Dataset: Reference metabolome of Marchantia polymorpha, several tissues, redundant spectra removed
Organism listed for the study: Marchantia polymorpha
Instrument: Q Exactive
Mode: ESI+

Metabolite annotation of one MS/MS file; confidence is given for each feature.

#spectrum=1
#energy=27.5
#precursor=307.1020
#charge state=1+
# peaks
127.039|100 <C6H7O3+>
103.039|98 <C4H7O3+>
85.029|96 <C4H5O2+>
99.044|58 <C5H7O2+>
145.050|34 <C6H9O4+>
81.034|28 <C5H5O+>
69.034|26 <C4H5O+>
97.029|21 <C5H5O2+>
109.029|19 <C6H5O2+>
71.050|8 <C4H7O+>
163.060|8 <C6H11O5+>
187.060|8 <C8H11O5+>
53.039|6 <C4H5+>
73.029|5 <C3H5O2+>
61.029|5 <C2H5O2+>
191.774|4
57.034|4 <C3H5O+>
205.072|4 <C8H13O6+>
294.965|4
98.976|4
72.081|4
97.034|3
-> Composition C12H19O9+; not identified further.

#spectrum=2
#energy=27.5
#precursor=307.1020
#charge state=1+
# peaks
127.039|100 <C6H7O3+>
103.039|92 <C4H7O3+>
85.029|81 <C4H5O2+>
99.044|57 <C5H7O2+>
81.034|33 <C5H5O+>
69.034|30 <C4H5O+>
145.050|26 <C6H9O4+>
109.029|24 <C6H5O2+>
97.029|19 <C5H5O2+>
71.050|11 <C4H7O+>
187.060|7 <C8H11O5+>
205.070|7 <C8H13O6+>
163.060|7 <C6H11O5+>
53.039|7 <C4H5+>
61.029|5 <C2H5O2+>
55.019|4 <C3H3O+>
57.034|4 <C3H5O+>
73.029|3
-> Composition C12H19O9+; not identified further.

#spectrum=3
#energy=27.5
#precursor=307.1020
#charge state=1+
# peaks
127.039|100 <C6H7O3+>
85.029|96 <C4H5O2+>
103.039|87 <C4H7O3+>
99.044|47 <C5H7O2+>
69.034|40 <C4H5O+>
81.034|28 <C5H5O+>
97.029|24 <C5H5O2+>
145.050|23 <C6H9O4+>
109.029|20 <C6H5O2+>
187.061|10 <C8H11O5+>
71.050|9 <C4H7O+>
53.039|6 <C4H5+>
57.035|6 <C3H5O+>
205.071|5 <C8H13O6+>
61.029|5 <C2H5O2+>
163.060|5 <C6H11O5+>
73.029|3
84.081|3
-> Composition C12H19O9+; not identified further.

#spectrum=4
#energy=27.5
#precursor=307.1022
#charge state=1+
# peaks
127.039|100 <C6H7O3+>
103.039|95 <C4H7O3+>
85.029|84 <C4H5O2+>
99.044|47 <C5H7O2+>
69.034|33 <C4H5O+>
97.029|31 <C5H5O2+>
81.034|30 <C5H5O+>
109.029|23 <C6H5O2+>
145.050|22 <C6H9O4+>
187.061|11 <C8H11O5+>
53.039|9 <C4H5+>
71.050|8 <C4H7O+>
163.061|8 <C6H11O5+>
73.029|7 <C3H5O2+>
168.065|5
137.060|5 <C8H9O2+>
205.070|5
262.961|5
82.025|4
208.073|4
267.323|4
63.005|4
-> Composition C12H19O9+; not identified further.
Possible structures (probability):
- CC(O)(CC(=O)O)CC(=O)OCC1OC(O)C(O)C(O)C1O as [M+H-H2O]+ (0.30)
- OCC1=CC(O)C(O)C(OC2C(CO)OC(O)C(O)C2O)O1 as [M+H-H2O]+ (0.04)
- CC(=O)OCC1OC(OC2COC(=O)C2)C(O)C(O)C1O as [M+H]+ (in silico) (0.04)
- not listed (0.62)

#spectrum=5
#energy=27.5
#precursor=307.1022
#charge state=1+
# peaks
127.039|100 <C6H7O3+>
103.039|89 <C4H7O3+>
85.029|88 <C4H5O2+>
99.044|49 <C5H7O2+>
69.034|38 <C4H5O+>
81.034|31 <C5H5O+>
97.029|21 <C5H5O2+>
109.029|21 <C6H5O2+>
145.050|18 <C6H9O4+>
187.060|12
163.060|7 <C6H11O5+>
53.039|6 <C4H5+>
205.071|6 <C8H13O6+>
61.029|5 <C2H5O2+>
71.050|5 <C4H7O+>
57.034|5 <C3H5O+>
55.019|3
-> Composition C12H19O9+; not identified further.

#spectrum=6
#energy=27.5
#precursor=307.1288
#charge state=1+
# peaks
152.071|100 <C8H10NO2+>
289.118|72
134.060|48 <C8H8NO+>
271.107|35
85.029|31 <C4H5O2+>
307.128|28 <precursor>
127.039|25 <C6H7O3+>
110.061|25 <C6H8NO+>
70.066|21 <C4H8N+>
229.098|18 <C13H13N2O2+>
256.084|18 <C14H12N2O3+•>
103.039|18 <C4H7O3+>
99.044|18 <C5H7O2+>
111.045|17 <C6H7O2+>
69.034|16 <C4H5O+>
129.102|15 <C6H13N2O+>
97.029|15 <C5H5O2+>
84.045|14 <C4H6NO+>
84.081|14 <C5H10N+>
81.034|14 <C5H5O+>
254.081|14 <C15H12NO3+>
86.097|12 <C5H12N+>
238.074|12 <C14H10N2O2+•>
130.050|11 <C5H8NO3+>
76.022|11
228.090|9
212.048|9
74.061|9 <C3H8NO+>
-> Composition C15H19N2O5+; not identified further.

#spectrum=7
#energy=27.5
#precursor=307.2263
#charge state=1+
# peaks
67.055|100 <C5H7+>
307.226|86 <precursor>
81.071|71 <C6H9+>
95.086|56 <C7H11+>
79.055|55 <C6H7+>
93.070|55 <C7H9+>
57.034|35 <C3H5O+>
91.055|32 <C7H7+>
121.102|21 <C9H13+>
109.101|20 <C8H13+>
107.086|17 <C8H11+>
55.055|17 <C4H7+>
69.071|16 <C5H9+>
105.070|15 <C8H9+>
133.102|14 <C10H13+>
135.117|13 <C10H15+>
95.050|11 <C6H7O+>
145.101|7 <C11H13+>
123.117|7 <C9H15+>
117.071|7 <C9H9+>
119.086|7 <C9H11+>
83.086|7 <C6H11+>
97.065|6 <C6H9O+>
178.820|6
215.179|6 <C16H23+>
131.086|6 <C10H11+>
83.050|6 <C5H7O+>
-> Composition C19H31O3+; not identified further.

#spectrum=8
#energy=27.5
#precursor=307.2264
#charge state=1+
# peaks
81.070|100 <C6H9+>
67.055|96 <C5H7+>
307.227|86 <precursor>
95.086|70 <C7H11+>
93.070|67 <C7H9+>
79.055|60 <C6H7+>
121.101|40 <C9H13+>
215.180|35 <C16H23+>
107.086|34 <C8H11+>
91.055|33 <C7H7+>
109.101|33 <C8H13+>
57.034|32 <C3H5O+>
137.060|32 <C8H9O2+>
138.063|31
135.117|27 <C10H15+>
55.055|27 <C4H7+>
131.086|25 <C10H11+>
69.071|20 <C5H9+>
149.133|19 <C11H17+>
145.101|17 <C11H13+>
105.070|16 <C8H9+>
123.117|16 <C9H15+>
133.101|12 <C10H13+>
129.055|11 <C6H9O3+>
147.117|11 <C11H15+>
119.086|10 <C9H11+>
159.117|10 <C12H15+>
233.191|9 <C16H25O+>
-> Composition C19H31O3+; not identified further.

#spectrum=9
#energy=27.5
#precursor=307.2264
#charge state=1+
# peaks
67.055|100 <C5H7+>
307.227|80 <precursor>
81.071|73 <C6H9+>
93.070|55 <C7H9+>
95.086|55 <C7H11+>
79.055|51 <C6H7+>
91.055|34 <C7H7+>
55.055|33 <C4H7+>
57.034|32 <C3H5O+>
121.102|27 <C9H13+>
69.071|20 <C5H9+>
109.101|19 <C8H13+>
138.063|17
105.070|17 <C8H9+>
135.117|13 <C10H15+>
133.103|12
137.060|12 <C8H9O2+>
107.086|11 <C8H11+>
123.117|9 <C9H15+>
119.086|9 <C9H11+>
158.109|9
-> Composition C19H31O3+; not identified further.

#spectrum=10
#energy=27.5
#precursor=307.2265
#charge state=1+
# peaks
67.055|100 <C5H7+>
307.227|77 <precursor>
81.071|77 <C6H9+>
93.070|57 <C7H9+>
79.055|53 <C6H7+>
95.086|44 <C7H11+>
57.034|28 <C3H5O+>
91.055|26 <C7H7+>
121.101|25 <C9H13+>
55.055|24 <C4H7+>
109.102|20 <C8H13+>
107.086|15 <C8H11+>
69.071|14 <C5H9+>
105.070|9 <C8H9+>
119.086|9 <C9H11+>
133.101|9 <C10H13+>
149.132|9 <C11H17+>
123.118|8 <C9H15+>
135.117|8 <C10H15+>
145.101|7 <C11H13+>
131.086|7 <C10H11+>
82.094|7
261.232|7
124.933|7
125.125|6
56.922|5
69.042|5
-> Composition C19H31O3+; not identified further.

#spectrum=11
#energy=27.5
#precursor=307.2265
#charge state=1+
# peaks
67.055|100 <C5H7+>
81.071|94 <C6H9+>
93.070|76 <C7H9+>
307.227|75 <precursor>
95.086|57 <C7H11+>
79.055|45 <C6H7+>
55.055|34 <C4H7+>
91.055|30 <C7H7+>
109.102|26 <C8H13+>
107.086|24 <C8H11+>
57.034|21 <C3H5O+>
121.102|20 <C9H13+>
137.060|17 <C8H9O2+>
135.117|17 <C10H15+>
131.085|13 <C10H11+>
69.071|11 <C5H9+>
95.049|10 <C6H7O+>
88.046|9
73.086|9
-> Composition C19H31O3+; not identified further.

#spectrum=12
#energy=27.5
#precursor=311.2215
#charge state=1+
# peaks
275.201|100 <C18H27O2+>
293.211|51 <C18H29O3+>
67.055|37 <C5H7+>
81.070|35 <C6H9+>
69.071|34 <C5H9+>
93.070|31 <C7H9+>
91.055|27 <C7H7+>
95.086|27 <C7H11+>
105.070|26 <C8H9+>
107.086|20 <C8H11+>
133.101|20 <C10H13+>
55.055|19 <C4H7+>
79.055|18 <C6H7+>
131.086|16 <C10H11+>
119.086|15 <C9H11+>
95.050|14 <C6H7O+>
121.101|12 <C9H13+>
184.073|12 <C9H12O4+•>
147.117|11 <C11H15+>
257.191|11 <C18H25O+>
109.065|11 <C7H9O+>
107.049|11 <C7H7O+>
121.065|10 <C8H9O+>
109.102|10 <C8H13+>
56.966|10
145.101|10 <C11H13+>
125.000|10
209.116|9
-> Composition C18H31O4+; not identified further.
